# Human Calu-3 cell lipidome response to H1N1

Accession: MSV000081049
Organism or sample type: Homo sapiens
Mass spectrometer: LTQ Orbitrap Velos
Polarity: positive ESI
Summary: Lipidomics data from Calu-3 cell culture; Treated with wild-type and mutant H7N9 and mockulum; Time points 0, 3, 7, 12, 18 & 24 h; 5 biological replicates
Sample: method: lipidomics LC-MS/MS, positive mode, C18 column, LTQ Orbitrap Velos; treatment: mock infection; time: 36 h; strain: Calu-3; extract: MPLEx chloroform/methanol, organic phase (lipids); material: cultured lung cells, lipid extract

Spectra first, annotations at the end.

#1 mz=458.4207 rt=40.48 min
x=458.4205 y=51 = C27H56NO4+ precursor; x=440.4099 y=4 = C27H54NO3+ loss of H2O; x=325.3101 y=48 = C21H41O2+; x=174.1487 y=100 = C9H20NO2+; x=156.1382 y=17 = C9H18NO+; x=116.1071 y=3; x=98.0966 y=4 = C6H12N+
#2 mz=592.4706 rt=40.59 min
x=592.4692 y=38 = C32H67NO6P+ precursor; x=184.0730 y=17 = C5H15NO4P+; x=124.9998 y=3; x=104.1071 y=100 = C5H14NO+
#3 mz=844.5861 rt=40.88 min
x=633.1958 y=6; x=356.2051 y=6; x=354.1753 y=6; x=323.6566 y=6; x=264.2690 y=16 = C18H34N+; x=219.1741 y=9 = C15H23O+; x=200.9958 y=5 = C7H6O5P+; x=195.0029 y=18; x=191.2236 y=7; x=184.0732 y=100 = C5H15NO4P+; x=157.0958 y=6; x=106.9096 y=7; x=99.0608 y=5
#4 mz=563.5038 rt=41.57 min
x=563.5026 y=100 = C36H67O4+ precursor; x=491.2055 y=1; x=423.1293 y=2; x=391.0089 y=1; x=333.6674 y=1; x=282.9742 y=5; x=275.1152 y=2; x=265.2513 y=4; x=264.9622 y=3; x=256.9972 y=2; x=251.2365 y=17 = C17H31O+; x=247.2402 y=2; x=239.2367 y=10 = C16H31O+; x=238.9845 y=3; x=233.2261 y=6 = C17H29+; x=225.2209 y=2 = C15H29O+; x=221.2260 y=1; x=177.1638 y=2; x=165.1639 y=3 = C12H21+; x=163.1480 y=4 = C12H19+; x=153.1271 y=3 = C10H17O+; x=151.1481 y=5 = C11H19+; x=149.1322 y=12 = C11H17+; x=139.1115 y=1; x=137.1323 y=9 = C10H17+; x=135.1167 y=20 = C10H15+; x=125.1323 y=2 = C9H17+; x=123.1168 y=17 = C9H15+; x=121.1012 y=18 = C9H13+; x=111.1168 y=13 = C8H15+; x=111.0801 y=2; x=109.1012 y=34 = C8H13+; x=107.0856 y=6 = C8H11+; x=97.1013 y=19 = C7H13+; x=95.0856 y=46 = C7H11+; x=93.0702 y=4 = C7H9+
#5 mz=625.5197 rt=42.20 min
x=625.5190 y=35 = C41H69O4+ precursor; x=393.2986 y=6 = C24H41O4+; x=339.2891 y=100 = C21H39O3+; x=269.2258 y=7 = C20H29+; x=265.2527 y=11 = C18H33O+; x=247.2424 y=7 = C18H31+; x=203.1794 y=23 = C15H23+; x=185.1310 y=5; x=175.1479 y=5 = C13H19+; x=171.1169 y=7 = C13H15+; x=163.1474 y=5 = C12H19+; x=161.1323 y=7 = C12H17+; x=159.1165 y=5 = C12H15+; x=157.1005 y=5 = C12H13+; x=151.1489 y=4; x=149.1325 y=16 = C11H17+; x=147.1166 y=12 = C11H15+; x=145.1011 y=8 = C11H13+; x=143.0854 y=5 = C11H11+; x=135.1168 y=27 = C10H15+; x=133.1011 y=24 = C10H13+; x=131.0857 y=13 = C10H11+; x=123.1168 y=14 = C9H15+; x=123.0805 y=4 = C8H11O+; x=121.1012 y=39 = C9H13+; x=119.0856 y=30 = C9H11+; x=117.0699 y=10 = C9H9+; x=111.1169 y=9 = C8H15+; x=109.1013 y=29 = C8H13+; x=107.0856 y=17 = C8H11+; x=105.0699 y=26 = C8H9+; x=97.1012 y=19 = C7H13+; x=97.0651 y=8 = C6H9O+; x=95.0857 y=49 = C7H11+; x=93.0699 y=26 = C7H9+; x=91.0544 y=29 = C7H7+
#6 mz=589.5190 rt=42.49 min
x=589.5181 y=100 = C38H69O4+ precursor; x=279.2667 y=2; x=265.2523 y=18 = C18H33O+; x=251.2368 y=20 = C17H31O+; x=247.2418 y=8 = C18H31+; x=237.2181 y=1; x=233.2259 y=8 = C17H29+; x=219.2101 y=2; x=191.1792 y=4 = C14H23+; x=177.1636 y=3 = C13H21+; x=167.1433 y=2; x=165.1637 y=5 = C12H21+; x=163.1481 y=8 = C12H19+; x=153.1275 y=4 = C10H17O+; x=151.1481 y=8 = C11H19+; x=149.1323 y=20 = C11H17+; x=142.1228 y=3; x=139.1113 y=2; x=137.1322 y=9 = C10H17+; x=135.1168 y=36 = C10H15+; x=127.1125 y=2; x=125.1324 y=2 = C9H17+; x=125.0962 y=2; x=123.1168 y=16 = C9H15+; x=121.1012 y=38 = C9H13+; x=113.0962 y=3 = C7H13O+; x=111.1169 y=16 = C8H15+; x=111.0803 y=3 = C7H11O+; x=109.1013 y=37 = C8H13+; x=107.0857 y=12 = C8H11+; x=104.1072 y=3; x=99.0805 y=1; x=97.1013 y=29 = C7H13+; x=97.0649 y=2; x=95.0857 y=56 = C7H11+; x=93.0700 y=9 = C7H9+
#7 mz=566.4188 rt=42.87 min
x=425.3990 y=100 = C27H53O3+; x=394.4044 y=9 = C26H52NO+; x=184.0731 y=5; x=155.0103 y=5 = C3H8O5P+; x=104.1071 y=36
#8 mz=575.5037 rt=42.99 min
x=575.5037 y=100 = C37H67O4+ precursor; x=367.2827 y=4; x=339.2891 y=4 = C21H39O3+; x=313.2735 y=43 = C19H37O3+; x=265.2524 y=13 = C18H33O+; x=263.2373 y=4 = C18H31O+; x=247.2417 y=7 = C18H31+; x=245.2265 y=6 = C18H29+; x=239.2365 y=7 = C16H31O+; x=237.2207 y=10 = C16H29O+; x=219.2105 y=12 = C16H27+; x=177.1637 y=5 = C13H21+; x=165.1648 y=4 = C12H21+; x=163.1486 y=8 = C12H19+; x=161.1322 y=5 = C12H17+; x=153.1280 y=5 = C10H17O+; x=151.1476 y=6 = C11H19+; x=149.1324 y=19 = C11H17+; x=147.1161 y=5 = C11H15+; x=137.1324 y=15 = C10H17+; x=135.1169 y=38 = C10H15+; x=133.1016 y=6 = C10H13+; x=128.1071 y=7; x=125.0958 y=4 = C8H13O+; x=123.1169 y=25 = C9H15+; x=121.1013 y=41 = C9H13+; x=119.0856 y=6 = C9H11+; x=111.1168 y=13 = C8H15+; x=111.0809 y=6 = C7H11O+; x=109.1014 y=44 = C8H13+; x=107.0857 y=15 = C8H11+; x=97.1013 y=30 = C7H13+; x=97.0648 y=7 = C6H9O+; x=95.0857 y=66 = C7H11+; x=93.0701 y=11 = C7H9+; x=91.0543 y=6 = C7H7+
#9 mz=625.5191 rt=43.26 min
x=625.5185 y=100 = C41H69O4+ precursor; x=393.3003 y=2 = C24H41O4+; x=341.3052 y=13 = C21H41O3+; x=339.2890 y=21 = C21H39O3+; x=313.2739 y=4 = C19H37O3+; x=265.2525 y=4 = C18H33O+; x=239.2370 y=7 = C16H31O+; x=215.1788 y=2 = C16H23+; x=203.1794 y=11 = C15H23+; x=201.1631 y=2 = C15H21+; x=175.1480 y=2 = C13H19+; x=169.1018 y=2 = C13H13+; x=163.1484 y=2 = C12H19+; x=161.1318 y=3 = C12H17+; x=159.1167 y=3 = C12H15+; x=157.1014 y=2 = C12H13+; x=147.1166 y=5 = C11H15+; x=145.1012 y=6 = C11H13+; x=143.0854 y=3 = C11H11+; x=137.1323 y=3 = C10H17+; x=135.1169 y=5 = C10H15+; x=133.1012 y=10 = C10H13+; x=131.0855 y=9 = C10H11+; x=129.0704 y=2 = C10H9+; x=123.1167 y=6 = C9H15+; x=121.1013 y=9 = C9H13+; x=119.0856 y=15 = C9H11+; x=117.0699 y=6 = C9H9+; x=111.1166 y=2 = C8H15+; x=109.1013 y=15 = C8H13+; x=107.0858 y=7 = C8H11+; x=105.0698 y=8 = C8H9+; x=97.1013 y=5 = C7H13+; x=95.0857 y=21 = C7H11+; x=93.0700 y=9 = C7H9+; x=91.0544 y=13 = C7H7+
#10 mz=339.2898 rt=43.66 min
x=339.2893 y=100 = C21H39O3+ precursor; x=265.2523 y=5 = C18H33O+ loss of C3H6O2; x=247.2419 y=4 = C18H31+ loss of C3H8O3; x=205.1954 y=1; x=191.1797 y=1 = C14H23+; x=181.1585 y=1 = C12H21O+; x=177.1633 y=2 = C13H21+; x=167.1431 y=1 = C11H19O+; x=165.1638 y=1 = C12H21+; x=163.1481 y=3 = C12H19+; x=153.1274 y=2 = C10H17O+; x=151.1481 y=1 = C11H19+; x=149.1324 y=6 = C11H17+; x=139.1117 y=2 = C9H15O+; x=137.1326 y=2 = C10H17+; x=135.1169 y=11 = C10H15+; x=125.1326 y=1 = C9H17+; x=125.0962 y=2 = C8H13O+; x=123.1169 y=4 = C9H15+; x=121.1012 y=11 = C9H13+; x=113.0961 y=1; x=111.1169 y=5 = C8H15+; x=111.0805 y=2 = C7H11O+; x=109.1013 y=10 = C8H13+; x=107.0856 y=4 = C8H11+; x=99.0806 y=1 = C6H11O+; x=97.1013 y=11 = C7H13+; x=97.0650 y=2 = C6H9O+; x=95.0857 y=13 = C7H11+; x=93.0700 y=3 = C7H9+
#11 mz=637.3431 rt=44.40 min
x=619.5266 y=4; x=606.4611 y=2; x=582.2230 y=5; x=581.4044 y=32; x=525.2510 y=3; x=432.2207 y=89; x=431.2562 y=100; x=418.2979 y=3; x=417.2451 y=3; x=386.1852 y=3; x=376.1357 y=26 = C26H17FN2+•; x=375.2036 y=33 = C20H23N8+; x=371.2578 y=3; x=368.2093 y=10 = C20H26N5O2+; x=367.3170 y=8; x=355.2564 y=2; x=354.3491 y=2; x=353.2943 y=3; x=338.3469 y=3; x=337.1874 y=6 = C17H21N8+; x=315.2679 y=2; x=312.2191 y=8; x=184.1458 y=3
#12 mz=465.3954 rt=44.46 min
x=465.3936 y=100 = C29H53O4+ precursor; x=265.2522 y=22 = C18H33O+; x=247.2418 y=10 = C18H31+; x=191.1781 y=1; x=177.1642 y=2; x=165.1636 y=4 = C12H21+; x=163.1473 y=4 = C12H19+; x=153.1273 y=3 = C10H17O+; x=151.1481 y=4 = C11H19+; x=149.1324 y=14 = C11H17+; x=139.1122 y=2; x=137.1325 y=4 = C10H17+; x=135.1168 y=24 = C10H15+; x=127.1118 y=65 = C8H15O+; x=125.1321 y=2; x=125.0965 y=2; x=123.1167 y=9 = C9H15+; x=121.1012 y=23 = C9H13+; x=111.1169 y=9 = C8H15+; x=111.0808 y=2; x=109.1013 y=49 = C8H13+; x=107.0856 y=6 = C8H11+; x=97.1012 y=17 = C7H13+; x=97.0647 y=1; x=95.0857 y=29 = C7H11+; x=93.0701 y=6 = C7H9+
#13 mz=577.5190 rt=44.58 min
x=577.5190 y=100 = C37H69O4+ precursor; x=265.2524 y=21 = C18H33O+; x=247.2422 y=9 = C18H31+; x=239.2368 y=14 = C16H31O+; x=221.2268 y=3 = C16H29+; x=191.1804 y=2; x=177.1644 y=2; x=165.1635 y=6 = C12H21+; x=163.1479 y=4 = C12H19+; x=151.1481 y=5 = C11H19+; x=149.1325 y=10 = C11H17+; x=137.1324 y=9 = C10H17+; x=135.1169 y=14 = C10H15+; x=125.1327 y=4 = C9H17+; x=123.1169 y=20 = C9H15+; x=121.1013 y=15 = C9H13+; x=113.0965 y=2; x=111.1169 y=10 = C8H15+; x=111.0805 y=2; x=109.1013 y=40 = C8H13+; x=107.0857 y=4 = C8H11+; x=99.0806 y=2; x=97.1013 y=23 = C7H13+; x=95.0857 y=54 = C7H11+; x=93.0699 y=5 = C7H9+
#14 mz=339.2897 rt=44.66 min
x=339.2893 y=100 = C21H39O3+ precursor; x=265.2526 y=6 = C18H33O+ loss of C3H6O2; x=247.2419 y=4 = C18H31+ loss of C3H8O3; x=191.1790 y=1 = C14H23+; x=184.0711 y=1; x=181.1613 y=1; x=177.1639 y=2 = C13H21+; x=167.1421 y=1 = C11H19O+; x=165.1634 y=1 = C12H21+; x=163.1479 y=3 = C12H19+; x=153.1276 y=2 = C10H17O+; x=151.1482 y=1 = C11H19+; x=149.1325 y=6 = C11H17+; x=139.1118 y=3 = C9H15O+; x=137.1325 y=1 = C10H17+; x=135.1168 y=11 = C10H15+; x=125.1326 y=1 = C9H17+; x=125.0961 y=2 = C8H13O+; x=123.1170 y=4 = C9H15+; x=121.1012 y=12 = C9H13+; x=113.0964 y=1; x=111.1169 y=5 = C8H15+; x=111.0806 y=2 = C7H11O+; x=109.1013 y=10 = C8H13+; x=107.0857 y=4 = C8H11+; x=99.0808 y=1 = C6H11O+; x=97.1014 y=11 = C7H13+; x=97.0651 y=2 = C6H9O+; x=95.0857 y=15 = C7H11+; x=93.0700 y=3 = C7H9+
#15 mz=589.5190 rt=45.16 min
x=589.5177 y=4 = C38H69O4+ precursor; x=367.2799 y=5; x=327.2901 y=7 = C20H39O3+; x=313.2736 y=34 = C19H37O3+; x=257.2469 y=2; x=239.2359 y=3; x=191.1803 y=3; x=175.1486 y=5 = C13H19+; x=165.1630 y=2; x=163.1495 y=3; x=161.1325 y=9 = C12H17+; x=151.1474 y=5 = C11H19+; x=149.1328 y=7 = C11H17+; x=147.1166 y=8 = C11H15+; x=139.1133 y=2; x=137.1326 y=12 = C10H17+; x=135.1169 y=20 = C10H15+; x=133.1012 y=14 = C10H13+; x=125.1322 y=2; x=123.1169 y=27 = C9H15+; x=121.1012 y=27 = C9H13+; x=119.0855 y=10 = C9H11+; x=111.1168 y=9 = C8H15+; x=111.0801 y=3; x=109.1013 y=62 = C8H13+; x=107.0857 y=14 = C8H11+; x=105.0699 y=7 = C8H9+; x=97.1013 y=29 = C7H13+; x=97.0648 y=15 = C6H9O+; x=95.0857 y=100 = C7H11+; x=93.0701 y=17 = C7H9+; x=91.0545 y=7 = C7H7+
#16 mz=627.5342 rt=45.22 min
x=627.5344 y=100 = C41H71O4+ precursor; x=339.2891 y=16 = C21H39O3+; x=313.2727 y=8 = C19H37O3+; x=265.2524 y=6 = C18H33O+; x=239.2371 y=8 = C16H31O+; x=203.1793 y=13 = C15H23+; x=187.1482 y=5 = C14H19+; x=177.1648 y=4 = C13H21+; x=175.1478 y=5 = C13H19+; x=173.1325 y=6 = C13H17+; x=163.1480 y=8 = C12H19+; x=161.1325 y=9 = C12H17+; x=159.1180 y=6; x=151.1479 y=5 = C11H19+; x=149.1326 y=12 = C11H17+; x=147.1169 y=12 = C11H15+; x=145.1014 y=11 = C11H13+; x=139.1121 y=4 = C9H15O+; x=137.1326 y=8 = C10H17+; x=135.1169 y=22 = C10H15+; x=133.1012 y=24 = C10H13+; x=131.0856 y=21 = C10H11+; x=125.0962 y=5 = C8H13O+; x=123.1169 y=23 = C9H15+; x=121.1014 y=28 = C9H13+; x=119.0858 y=32 = C9H11+; x=117.0699 y=11 = C9H9+; x=111.1172 y=7 = C8H15+; x=109.1014 y=39 = C8H13+; x=107.0857 y=23 = C8H11+; x=105.0700 y=27 = C8H9+; x=99.0806 y=5 = C6H11O+; x=97.1014 y=17 = C7H13+; x=95.0857 y=72 = C7H11+; x=93.0701 y=37 = C7H9+; x=91.0544 y=25 = C7H7+
#17 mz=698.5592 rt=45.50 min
x=611.3666 y=6; x=600.4357 y=16; x=555.3008 y=32; x=541.9774 y=3; x=518.4888 y=12; x=499.2393 y=49; x=449.0913 y=8; x=431.0862 y=22; x=355.7489 y=4; x=311.2940 y=6 = C20H39O2+; x=299.0603 y=5; x=295.1045 y=7; x=280.2628 y=14 = C18H34NO+; x=264.2685 y=31 = C18H34N+; x=262.2526 y=100 = C18H32N+; x=250.2511 y=8; x=239.0928 y=6; x=225.0426 y=11; x=222.1561 y=5; x=221.0835 y=18 = C15H11NO+•; x=212.1639 y=4; x=191.1432 y=11 = C13H19O+; x=189.0156 y=4; x=184.0730 y=76; x=183.1515 y=4; x=149.0437 y=12 = C5H9O5+
#18 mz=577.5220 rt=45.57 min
x=577.5193 y=100 = C37H69O4+ precursor; x=267.2668 y=1; x=265.2528 y=19 = C18H33O+; x=247.2419 y=7 = C18H31+; x=239.2370 y=12 = C16H31O+; x=237.2213 y=2; x=221.2262 y=2 = C16H29+; x=219.2105 y=1; x=191.1791 y=1; x=179.1797 y=1; x=177.1638 y=1; x=167.1435 y=1; x=165.1642 y=4 = C12H21+; x=163.1484 y=3 = C12H19+; x=153.1276 y=4 = C10H17O+; x=151.1482 y=5 = C11H19+; x=149.1326 y=10 = C11H17+; x=139.1120 y=1; x=137.1326 y=8 = C10H17+; x=135.1169 y=20 = C10H15+; x=127.1117 y=1; x=125.1326 y=3 = C9H17+; x=123.1170 y=17 = C9H15+; x=121.1014 y=21 = C9H13+; x=111.1170 y=11 = C8H15+; x=111.0806 y=2 = C7H11O+; x=109.1014 y=33 = C8H13+; x=107.0857 y=5 = C8H11+; x=99.0808 y=1; x=97.1014 y=20 = C7H13+; x=95.0858 y=46 = C7H11+; x=93.0701 y=5 = C7H9+

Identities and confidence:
1 (458.4207): Ion formula C27H56NO4+; adduct and structure open. Estimated probability 0.99.
2 (592.4706): Lipid LPC O-24:1 (C32H66NO6P, [M+H]+); chains and positions are not fixed.
3 (844.5861): Level 4: C49H83NO8P+.
4 (563.5038): Ion formula C36H67O4+; adduct and structure open.
5 (625.5197): C41H69O4+; most likely C41H70O5 as [M+H-H2O]+. No structure assigned.
6 (589.5190): Ion formula C38H69O4+; adduct and structure open.
7 (566.4188): Fragments are those of a lysophosphatidylethanolamine. Mass fits LPE 24:0, C29H60NO7P, as [M+H]+. Branching and the place of the chain on the backbone are not determined.
8 (575.5037): Ion formula C37H67O4+; adduct and structure open. Estimated probability 0.99.
9 (625.5191): C41H69O4+; most likely C41H70O5 as [M+H-H2O]+. No structure assigned. Likely class: Glycerolipids.
10 (339.2898): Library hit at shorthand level: MG 18:1 | C21H40O4 | [M+H-H2O]+. Double-bond position and branching are not determined.
11 (637.3431): C36H42FN8O2+ fits the precursor and fragments; [M+H]+ of C36H41FN8O2. Structure not assigned.
12 (465.3954): C29H53O4+; most likely C29H54O5 as [M+H-H2O]+. No structure assigned.
13 (577.5190): Ion formula C37H69O4+; adduct and structure open.
14 (339.2897): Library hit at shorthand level: MG 18:1 | C21H40O4 | [M+H-H2O]+. Double-bond position and branching are not determined.
15 (589.5190): Ion formula C38H69O4+; adduct and structure open. Likely class: Glycerolipids.
16 (627.5342): C41H71O4+; most likely C41H72O5 as [M+H-H2O]+. No structure assigned.
17 (698.5592): Fragments are those of a hexosylceramide. Mass fits HexCer 34:2;O2, C40H75NO8, as [M+H]+.
18 (577.5220): Ion formula C37H69O4+; adduct and structure open. Estimated probability 1.00.
